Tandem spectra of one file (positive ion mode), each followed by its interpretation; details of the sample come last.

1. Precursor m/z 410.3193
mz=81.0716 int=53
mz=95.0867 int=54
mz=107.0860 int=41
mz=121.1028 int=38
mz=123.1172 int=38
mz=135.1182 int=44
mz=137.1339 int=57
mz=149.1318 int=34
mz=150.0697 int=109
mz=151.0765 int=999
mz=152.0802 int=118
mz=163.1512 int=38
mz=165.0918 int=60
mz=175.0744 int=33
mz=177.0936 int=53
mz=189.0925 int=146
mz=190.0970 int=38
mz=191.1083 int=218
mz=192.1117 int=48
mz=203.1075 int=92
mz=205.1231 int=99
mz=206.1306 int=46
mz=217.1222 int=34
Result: The ion is best explained as C28H42O2+. Elutes at 593 s.
Peaks: 205.1231: C13H17O2+; 203.1075: C13H15O2+; 191.1083: C12H15O2+; 189.0925: C12H13O2+; 177.0936: C11H13O2+; 165.0918: C10H13O2+; 151.0765: C9H11O2+; 137.1339: C10H17+; 135.1182: C10H15+; 107.0860: C8H11+; 95.0867: C7H11+; 81.0716: C6H9+

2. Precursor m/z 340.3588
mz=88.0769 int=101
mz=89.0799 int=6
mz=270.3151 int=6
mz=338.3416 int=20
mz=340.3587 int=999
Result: C22H46NO+; most likely C22H45NO as [M+H]+. No structure assigned. Estimated probability 0.98. Elutes at 601 s.
Peaks: 340.3587: C22H46NO+ precursor; 88.0769: C4H10NO+
Structure candidates for C22H45NO [M+H]+, most likely first: N-octadecylbutanamide, CCCCCCCCCCCCCCCCCCNC(=O)CCC (0.11); 4-octadecylmorpholine, CCCCCCCCCCCCCCCCCCN1CCOCC1 (0.06); 2-methyl-N-octadecylpropanamide, CCCCCCCCCCCCCCCCCCNC(=O)C(C)C (0.03); not listed (0.80)

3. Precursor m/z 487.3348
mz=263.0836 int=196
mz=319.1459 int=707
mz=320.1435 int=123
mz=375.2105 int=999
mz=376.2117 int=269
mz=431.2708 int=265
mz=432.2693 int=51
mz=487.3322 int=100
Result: C30H48O3P+; most likely C30H47O3P as [M+H]+. No structure assigned. Estimated probability 0.97. Elutes at 601 s.
Peaks: 487.3322: C30H48O3P+ precursor; 431.2708: C26H40O3P+ (C4H8 lost); 375.2105: C22H32O3P+; 319.1459: C18H24O3P+; 263.0836: C14H16O3P+
Structure candidates for C30H47O3P [M+H]+, most likely first: CCP(=O)(Oc1ccc(C(C)(C)C)cc1C(C)(C)C)Oc1ccc(C(C)(C)C)cc1C(C)(C)C (in silico) (0.08); bis(2,4-ditert-butyl-6-methylphenyl) hydrogen phosphite, Cc1cc(C(C)(C)C)cc(C(C)(C)C)c1OP(O)Oc1c(C)cc(C(C)(C)C)cc1C(C)(C)C (0.06); bis(2,4-ditert-butylphenyl) ethyl phosphite, CCOP(Oc1ccc(C(C)(C)C)cc1C(C)(C)C)Oc1ccc(C(C)(C)C)cc1C(C)(C)C (0.04); bis(2,6-ditert-butyl-4-methylphenyl) hydrogen phosphite, Cc1cc(C(C)(C)C)c(OP(O)Oc2c(C(C)(C)C)cc(C)cc2C(C)(C)C)c(C(C)(C)C)c1 (0.04); not listed (0.78)

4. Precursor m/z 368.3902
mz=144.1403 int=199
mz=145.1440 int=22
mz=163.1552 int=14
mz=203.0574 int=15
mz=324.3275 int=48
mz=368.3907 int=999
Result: The ion is C24H50NO+. Estimated probability 1.00. Elutes at 621 s.
Peaks: 368.3907: C24H50NO+ precursor; 324.3275: C21H42NO+ (C3H8 lost); 144.1403: C8H18NO+
Structure candidates, most likely first: cethexonium, CCCCCCCCCCCCCCCC[N+](C)(C)C1CCCCC1O as [M]+ (0.30); N-hexadecyloctanamide, CCCCCCCCCCCCCCCCNC(=O)CCCCCCC as [M+H]+ (0.08); not listed (0.62)

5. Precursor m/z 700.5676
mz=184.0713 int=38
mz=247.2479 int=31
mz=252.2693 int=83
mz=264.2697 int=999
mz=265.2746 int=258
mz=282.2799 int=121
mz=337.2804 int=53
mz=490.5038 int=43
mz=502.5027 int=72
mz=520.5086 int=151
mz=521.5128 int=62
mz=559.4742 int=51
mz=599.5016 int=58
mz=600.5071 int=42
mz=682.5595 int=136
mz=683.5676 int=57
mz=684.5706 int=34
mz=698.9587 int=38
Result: [M+H]+ of C40H77NO8. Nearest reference: HexCer 18:1;O2/16:0; the fit is partial. Elutes at 627 s.
Peaks: 520.5086: C34H66NO2+; 502.5027: C34H64NO+; 490.5038: C33H64NO+; 282.2799: C18H36NO+; 264.2697: C18H34N+; 252.2693: C17H34N+

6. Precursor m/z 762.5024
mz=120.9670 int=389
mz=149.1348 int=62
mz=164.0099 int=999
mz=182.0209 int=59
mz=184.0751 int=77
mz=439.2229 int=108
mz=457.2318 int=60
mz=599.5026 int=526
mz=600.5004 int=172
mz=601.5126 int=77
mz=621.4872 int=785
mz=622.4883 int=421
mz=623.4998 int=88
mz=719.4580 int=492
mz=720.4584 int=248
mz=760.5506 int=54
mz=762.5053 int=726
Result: The ion is C41H74NNaO8P+. Class: Glycerophospholipids. Estimated probability 0.95. Elutes at 658 s.
Peaks: 762.5053: C41H74NNaO8P+ precursor; 720.4584: C38H68NNaO8P+ (C3H6 lost); 621.4872: C39H66NaO4+; 439.2229: C21H37NaO6P+; 182.0209: C2H10NNaO5P+; 164.0099: C2H8NNaO4P+; 149.1348: C11H17+

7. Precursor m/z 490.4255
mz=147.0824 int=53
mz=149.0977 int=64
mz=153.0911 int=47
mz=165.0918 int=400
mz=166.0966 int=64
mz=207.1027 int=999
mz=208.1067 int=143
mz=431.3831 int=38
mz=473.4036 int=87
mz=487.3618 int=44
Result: Level 3: C31H52O3 | [M+NH4]+ | alpha-TOCHOPHERYL ACETATE or isomer | CC(=O)Oc1c(C)c(C)c2c(c1C)CCC(C)(CCCC(C)CCCC(C)CCCC(C)C)O2 Chain, branch and double-bond positions are not determined. Elutes at 688 s.
Peaks: 207.1027: C12H15O3+; 165.0918: C10H13O2+; 153.0911: C9H13O2+; 149.0977: C10H13O+; 147.0824: C10H11O+

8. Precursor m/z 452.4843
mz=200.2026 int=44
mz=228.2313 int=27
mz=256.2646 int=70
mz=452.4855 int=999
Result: The ion is C30H62NO+. Estimated probability 0.98. Elutes at 726 s.
Peaks: 452.4855: C30H62NO+ precursor; 256.2646: C16H34NO+; 200.2026: C12H26NO+
Structure candidates for C30H61NO [M+H]+, most likely first: N-tetradecylhexadecanamide, CCCCCCCCCCCCCCCC(=O)NCCCCCCCCCCCCCC (0.33); N-octadecyldodecanamide, CCCCCCCCCCCCCCCCCCNC(=O)CCCCCCCCCCC (0.10); 2-decyl-3-methylnonadecanamide, CCCCCCCCCCCCCCCCC(C)C(CCCCCCCCCC)C(N)=O (0.09); N-hexadecyltetradecanamide, CCCCCCCCCCCCCCCCNC(=O)CCCCCCCCCCCCC (0.06); not listed (0.42)

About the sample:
Source given for the study: food metagenome
Mass spectrometer: maXis
Study design: Global FoodOmics survey of thousands of food and beverage samples, ethanol-extracted and profiled by untargeted LC-MS/MS. It includes a cider fermentation time series of apple juice and skin sampled over fermentation days across orchards and apple varieties.
Method: C18 reverse phase, positive ESI, maXis Impact HD
Extract: ethanol-water
Material: food
Data set: GFOP - Food - Plate1-26;28
Keywords: Food, Global FoodOmics, GFOP, Beverage
Accession: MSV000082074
